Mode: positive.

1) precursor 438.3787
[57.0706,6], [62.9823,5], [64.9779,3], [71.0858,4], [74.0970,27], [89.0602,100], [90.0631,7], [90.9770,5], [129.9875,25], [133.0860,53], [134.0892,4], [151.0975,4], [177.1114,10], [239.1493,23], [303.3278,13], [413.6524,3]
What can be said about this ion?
The ion is C23H52NO6+. Likely class: Organooxygen compounds. Confidence 0.97. RT = 12.1 min.
Annotated peaks: m/z 57.0706 C4H9+; m/z 71.0858 C5H11+; m/z 151.0975 C6H15O4+; m/z 239.1493 C10H23O6+

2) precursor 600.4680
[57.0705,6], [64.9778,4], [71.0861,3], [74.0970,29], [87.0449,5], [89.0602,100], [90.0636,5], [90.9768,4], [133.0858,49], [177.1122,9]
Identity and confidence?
The ion is C30H66NO10+. Likely class: Organooxygen compounds. Confidence 0.99. RT = 12.1 min.
Annotated peaks: m/z 57.0705 C4H9+; m/z 87.0449 C4H7O2+; m/z 89.0602 C4H9O2+; m/z 133.0858 C6H13O3+; m/z 177.1122 C8H17O4+

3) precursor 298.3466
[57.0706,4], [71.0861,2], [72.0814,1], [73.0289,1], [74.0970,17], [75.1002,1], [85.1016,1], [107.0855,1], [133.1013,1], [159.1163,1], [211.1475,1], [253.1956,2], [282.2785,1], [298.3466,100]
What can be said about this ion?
The ion is C20H44N+. Confidence 1.00. RT = 12.1 min.
Annotated peaks: m/z 57.0706 C4H9+; m/z 71.0861 C5H11+; m/z 72.0814 C4H10N+; m/z 74.0970 C4H12N+; m/z 85.1016 C6H13+; m/z 298.3466 precursor

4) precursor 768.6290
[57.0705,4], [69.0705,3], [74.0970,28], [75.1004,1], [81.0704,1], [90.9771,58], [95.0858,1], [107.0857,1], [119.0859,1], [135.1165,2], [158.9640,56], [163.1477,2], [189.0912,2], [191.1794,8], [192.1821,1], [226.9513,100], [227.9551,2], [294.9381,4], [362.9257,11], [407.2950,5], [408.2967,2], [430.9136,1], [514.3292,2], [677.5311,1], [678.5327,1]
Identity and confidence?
Unknown. RT = 12.1 min

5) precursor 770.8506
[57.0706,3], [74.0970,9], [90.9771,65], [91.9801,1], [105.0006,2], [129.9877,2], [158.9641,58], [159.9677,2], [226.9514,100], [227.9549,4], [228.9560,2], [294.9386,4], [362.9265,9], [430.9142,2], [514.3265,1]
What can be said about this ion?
No confident match or formula. RT = 12.1 min

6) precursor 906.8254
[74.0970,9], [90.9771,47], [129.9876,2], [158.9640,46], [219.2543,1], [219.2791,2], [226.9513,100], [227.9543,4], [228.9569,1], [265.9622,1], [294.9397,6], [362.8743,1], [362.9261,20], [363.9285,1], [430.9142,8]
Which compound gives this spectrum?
Not annotated. RT = 12.1 min

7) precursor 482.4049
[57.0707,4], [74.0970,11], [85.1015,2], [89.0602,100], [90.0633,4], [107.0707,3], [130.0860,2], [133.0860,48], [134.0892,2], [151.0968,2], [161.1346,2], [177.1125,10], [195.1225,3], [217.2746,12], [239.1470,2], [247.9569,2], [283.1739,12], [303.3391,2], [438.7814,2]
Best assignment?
Ion C25H56NO7+, likely [M+NH4]+ of C25H52O7; structure open. Likely class: Organooxygen compounds. Confidence 0.92. RT = 12.2 min.
Chance of each structure for C25H52O7 [M+NH4]+: CCCCCCCCCCCCCOCCOCCOCCOCCOCCOCCO (0.21); CCCCCCCCCCCC(C)OCCOCCOCCOCCOCCOCCO (in silico) (0.12); CC(C)CCCCCCCCCCOCCOCCOCCOCCOCCOCCO (0.03); none of these (0.64)

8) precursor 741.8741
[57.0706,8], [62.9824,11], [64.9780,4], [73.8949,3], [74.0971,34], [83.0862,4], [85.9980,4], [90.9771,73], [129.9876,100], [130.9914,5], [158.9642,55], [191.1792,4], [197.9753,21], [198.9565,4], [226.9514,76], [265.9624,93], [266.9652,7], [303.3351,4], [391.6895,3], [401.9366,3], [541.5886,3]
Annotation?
No confident match or formula. RT = 12.2 min

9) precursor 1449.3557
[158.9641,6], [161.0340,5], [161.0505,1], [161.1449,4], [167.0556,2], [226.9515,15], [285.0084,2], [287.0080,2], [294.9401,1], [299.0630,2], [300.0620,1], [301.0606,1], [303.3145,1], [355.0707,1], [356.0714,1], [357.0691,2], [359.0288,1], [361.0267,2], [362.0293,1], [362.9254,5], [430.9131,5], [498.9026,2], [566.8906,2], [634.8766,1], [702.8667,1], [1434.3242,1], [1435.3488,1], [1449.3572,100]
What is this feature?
No confident match or formula. RT = 12.2 min

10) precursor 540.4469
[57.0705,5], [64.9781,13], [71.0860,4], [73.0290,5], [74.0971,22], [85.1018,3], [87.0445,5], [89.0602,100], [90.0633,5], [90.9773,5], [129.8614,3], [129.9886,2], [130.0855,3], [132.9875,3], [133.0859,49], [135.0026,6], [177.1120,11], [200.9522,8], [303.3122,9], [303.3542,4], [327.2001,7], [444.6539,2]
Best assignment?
The ion is C28H62NO8+. Likely class: Organooxygen compounds. Confidence 0.94. RT = 12.2 min.
Annotated peaks: m/z 57.0705 C4H9+; m/z 73.0290 C3H5O2+; m/z 87.0445 C4H7O2+

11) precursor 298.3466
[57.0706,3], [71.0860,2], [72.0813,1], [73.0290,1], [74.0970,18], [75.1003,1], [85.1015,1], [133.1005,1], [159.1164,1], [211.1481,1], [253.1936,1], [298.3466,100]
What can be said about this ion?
The ion is C20H44N+. Likely class: Organonitrogen compounds. Confidence 1.00. RT = 12.2 min.
Annotated peaks: m/z 57.0706 C4H9+; m/z 71.0860 C5H11+; m/z 72.0813 C4H10N+; m/z 74.0970 C4H12N+; m/z 85.1015 C6H13+; m/z 298.3466 precursor

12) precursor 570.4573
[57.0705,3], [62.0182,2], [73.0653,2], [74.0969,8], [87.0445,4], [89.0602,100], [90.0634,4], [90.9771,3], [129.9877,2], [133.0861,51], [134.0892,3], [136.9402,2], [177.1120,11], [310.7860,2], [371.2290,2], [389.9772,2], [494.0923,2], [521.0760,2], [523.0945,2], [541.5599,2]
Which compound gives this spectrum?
Ion C29H64NO9+, likely [M+NH4]+ of C29H60O9; structure open. Confidence 0.94. RT = 12.2 min.
Annotated peaks: m/z 89.0602 C4H9O2+; m/z 133.0861 C6H13O3+; m/z 177.1120 C8H17O4+
Chance of each structure for C29H60O9 [M+NH4]+: CCCCCCCCCCCC(C)OCCOCCOCCOCCOCCOCCOCCOCCO (0.26); CCCCCCCCCCCCCOCCOCCOCCOCCOCCOCCOCCOCCO (0.14); CCCCCCCCCCC(CC)OCCOCCOCCOCCOCCOCCOCCOCCO (in silico) (0.04); CCCCCCC(CCCCCC)OCCOCCOCCOCCOCCOCCOCCOCCO (in silico) (0.03); none of these (0.53)

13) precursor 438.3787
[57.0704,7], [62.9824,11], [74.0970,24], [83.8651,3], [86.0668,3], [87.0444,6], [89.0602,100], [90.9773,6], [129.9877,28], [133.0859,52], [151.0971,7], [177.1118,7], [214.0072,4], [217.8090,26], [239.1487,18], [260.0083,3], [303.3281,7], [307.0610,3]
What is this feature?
The ion is C23H52NO6+. Likely class: Organooxygen compounds. Confidence 0.97. RT = 12.2 min.
Annotated peaks: m/z 57.0704 C4H9+; m/z 87.0444 C4H7O2+; m/z 151.0971 C6H15O4+; m/z 239.1487 C10H23O6+

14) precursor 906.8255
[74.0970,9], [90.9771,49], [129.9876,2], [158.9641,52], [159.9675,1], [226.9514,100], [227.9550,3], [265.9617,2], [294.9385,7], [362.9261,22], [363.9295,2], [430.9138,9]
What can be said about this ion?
Unassigned. RT = 12.2 min

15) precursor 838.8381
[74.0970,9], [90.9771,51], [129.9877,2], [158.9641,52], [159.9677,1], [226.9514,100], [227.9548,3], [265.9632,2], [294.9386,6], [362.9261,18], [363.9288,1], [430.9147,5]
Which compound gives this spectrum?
No annotation. RT = 12.3 min

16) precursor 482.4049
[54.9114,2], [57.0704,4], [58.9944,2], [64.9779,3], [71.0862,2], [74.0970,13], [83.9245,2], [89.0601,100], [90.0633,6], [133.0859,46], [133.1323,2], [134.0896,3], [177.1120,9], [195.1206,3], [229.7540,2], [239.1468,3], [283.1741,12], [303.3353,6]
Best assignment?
Ion C25H56NO7+, likely [M+NH4]+ of C25H52O7; structure open. Confidence 0.92. RT = 12.3 min.
Chance of each structure for C25H52O7 [M+NH4]+: CCCCCCCCCCCCCOCCOCCOCCOCCOCCOCCO (0.21); CCCCCCCCCCCC(C)OCCOCCOCCOCCOCCOCCO (in silico) (0.12); CC(C)CCCCCCCCCCOCCOCCOCCOCCOCCOCCO (0.03); none of these (0.64)

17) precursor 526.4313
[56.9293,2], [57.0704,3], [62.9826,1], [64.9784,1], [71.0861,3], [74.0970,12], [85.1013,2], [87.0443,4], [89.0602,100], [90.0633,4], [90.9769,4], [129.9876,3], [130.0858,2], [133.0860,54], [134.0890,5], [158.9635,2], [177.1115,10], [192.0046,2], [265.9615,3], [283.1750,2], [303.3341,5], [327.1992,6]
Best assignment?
Ion C27H60NO8+, likely [M+NH4]+ of C27H56O8; structure open. Confidence 0.95. RT = 12.3 min.
Chance of each structure for C27H56O8 [M+NH4]+: CCCCCCCCCCCCCOCCOCCOCCOCCOCCOCCOCCO (0.19); CCCCCCCCCCCC(C)OCCOCCOCCOCCOCCOCCOCCO (in silico) (0.10); none of these (0.71)

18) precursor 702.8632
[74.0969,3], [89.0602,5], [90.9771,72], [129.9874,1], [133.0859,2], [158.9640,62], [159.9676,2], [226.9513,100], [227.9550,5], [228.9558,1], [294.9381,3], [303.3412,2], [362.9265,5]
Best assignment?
Not annotated. RT = 12.3 min

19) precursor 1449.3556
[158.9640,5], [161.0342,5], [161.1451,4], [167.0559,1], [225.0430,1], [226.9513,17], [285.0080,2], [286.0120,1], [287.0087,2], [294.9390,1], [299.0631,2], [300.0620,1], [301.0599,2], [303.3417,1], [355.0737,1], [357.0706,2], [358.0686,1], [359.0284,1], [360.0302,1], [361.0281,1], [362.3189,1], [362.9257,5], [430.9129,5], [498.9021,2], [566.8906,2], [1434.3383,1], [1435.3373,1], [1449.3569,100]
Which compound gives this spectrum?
Not annotated. RT = 12.3 min

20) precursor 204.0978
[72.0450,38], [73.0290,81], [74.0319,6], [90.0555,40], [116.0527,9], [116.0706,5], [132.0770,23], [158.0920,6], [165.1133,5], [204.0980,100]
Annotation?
Ion formula probably C7H14N3O4+. Confidence 0.82. RT = 12.3 min.
Annotated peaks: m/z 72.0450 C3H6NO+; m/z 73.0290 C3H5O2+; m/z 90.0555 C3H8NO2+; m/z 116.0706 C5H10NO2+ loss of C2H4N2O2; m/z 132.0770 C4H10N3O2+ loss of C3H4O2; m/z 158.0920 C6H12N3O2+ loss of CH2O2; m/z 204.0980 precursor

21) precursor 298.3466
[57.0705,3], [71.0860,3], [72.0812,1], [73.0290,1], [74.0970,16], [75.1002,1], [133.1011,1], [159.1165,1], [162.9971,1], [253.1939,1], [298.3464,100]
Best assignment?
The ion is C20H44N+. Likely class: Organonitrogen compounds. Confidence 1.00. RT = 12.3 min.
Annotated peaks: m/z 57.0705 C4H9+; m/z 71.0860 C5H11+; m/z 72.0812 C4H10N+; m/z 74.0970 C4H12N+; m/z 298.3464 precursor

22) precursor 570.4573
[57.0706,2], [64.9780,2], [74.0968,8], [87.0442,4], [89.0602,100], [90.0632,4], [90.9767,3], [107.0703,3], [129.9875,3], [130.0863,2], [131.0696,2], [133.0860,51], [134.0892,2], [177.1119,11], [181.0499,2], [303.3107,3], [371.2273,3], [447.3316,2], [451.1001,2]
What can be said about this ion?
Ion C29H64NO9+, likely [M+NH4]+ of C29H60O9; structure open. Confidence 0.94. RT = 12.3 min.
Annotated peaks: m/z 89.0602 C4H9O2+; m/z 133.0860 C6H13O3+; m/z 177.1119 C8H17O4+
Chance of each structure for C29H60O9 [M+NH4]+: CCCCCCCCCCCC(C)OCCOCCOCCOCCOCCOCCOCCOCCO (0.26); CCCCCCCCCCCCCOCCOCCOCCOCCOCCOCCOCCOCCO (0.14); CCCCCCCCCCC(CC)OCCOCCOCCOCCOCCOCCOCCOCCO (in silico) (0.04); CCCCCCC(CCCCCC)OCCOCCOCCOCCOCCOCCOCCOCCO (in silico) (0.03); none of these (0.53)

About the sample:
Source given for the study: environmental samples
Instrument: Q Exactive HF
Preparation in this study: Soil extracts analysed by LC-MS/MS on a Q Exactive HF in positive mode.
Method: positive mode LC-MS/MS, Q Exactive HF
Material: forest soil
Setting: forest
Study: Tuebingen Forest Soil Meta-Metabolome
Repository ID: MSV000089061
